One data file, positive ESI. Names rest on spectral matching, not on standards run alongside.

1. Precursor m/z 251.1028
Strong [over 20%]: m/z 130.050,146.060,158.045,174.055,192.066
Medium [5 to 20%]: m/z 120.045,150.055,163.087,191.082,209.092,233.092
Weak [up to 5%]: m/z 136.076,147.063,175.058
C12H14N2O4, [M+H]+: CC(=O)NC(CC(=O)c1ccccc1N)C(=O)O or an isomer (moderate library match). RT = 2.4 min.
Assigned peaks: 120.045 = C7H6NO+ | 130.050 = C5H8NO3+ | 136.076 = C8H10NO+ | 146.060 = C9H8NO+ | 150.055 = C8H8NO2+ | 158.045 = C6H8NO4+ (loss of C6H7N) | 163.087 = C9H11N2O+ (loss of C3H4O3) | 174.055 = C10H8NO2+ (loss of C2H7NO2) | 191.082 = C10H11N2O2+ (loss of C2H4O2) | 192.066 = C10H10NO3+ (loss of C2H5NO) | 209.092 = C10H13N2O3+ (loss of C2H2O) | 233.092 = C12H13N2O3+ (loss of H2O)

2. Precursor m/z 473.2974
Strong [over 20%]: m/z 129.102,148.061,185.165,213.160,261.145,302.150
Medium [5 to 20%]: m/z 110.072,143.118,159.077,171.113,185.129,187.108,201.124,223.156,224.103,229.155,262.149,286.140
Likely formula C22H40N4O7 ([M+H]+, ion C22H41N4O7+). Confidence 0.96. RT = 2.4 min.
Assigned peaks: 110.072 = C5H8N3+ | 129.102 = C6H13N2O+ | 143.118 = C7H15N2O+ | 148.061 = C5H10NO4+ | 159.077 = C6H11N2O3+ | 171.113 = C8H15N2O2+ | 185.129 = C9H17N2O2+ | 185.165 = C10H21N2O+ | 187.108 = C8H15N2O3+ | 201.124 = C9H17N2O3+ | 213.160 = C11H21N2O2+ | 223.156 = C11H19N4O+ | 224.103 = C10H14N3O3+ | 229.155 = C11H21N2O3+ | 261.145 = C11H21N2O5+ | 286.140 = C12H20N3O5+

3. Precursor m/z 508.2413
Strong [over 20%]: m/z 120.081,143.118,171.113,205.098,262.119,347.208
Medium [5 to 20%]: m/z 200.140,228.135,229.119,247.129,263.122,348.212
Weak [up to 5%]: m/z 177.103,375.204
Likely formula C23H33N5O8 ([M+H]+, ion C23H34N5O8+). Likely class: Polypeptides. Confidence 0.99. RT = 2.4 min.
Possible structures for C23H33N5O8 [M+H]+ (probability): CC(C)CC(NC(=O)CNC(=O)CNC(=O)C(N)Cc1ccccc1)C(=O)NC(CC(=O)O)C(=O)O (in silico) 12% | other 88%
Assigned peaks: 120.081 = C8H10N+ | 143.118 = C7H15N2O+ | 171.113 = C8H15N2O2+ | 177.103 = C10H13N2O+ | 200.140 = C9H18N3O2+ | 205.098 = C11H13N2O2+ | 228.135 = C10H18N3O3+ | 229.119 = C10H17N2O4+ | 247.129 = C10H19N2O5+ | 262.119 = C13H16N3O3+ | 347.208 = C18H27N4O3+ | 375.204 = C19H27N4O4+

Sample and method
Organism or sample type: Streptomyces sp.
MS platform: Q Exactive
Sample: medium: ISP-2 agar; method: C18 reversed phase, positive mode DDA, Q Exactive; material: culture extract; time: 14 days; extract: methanol
Study: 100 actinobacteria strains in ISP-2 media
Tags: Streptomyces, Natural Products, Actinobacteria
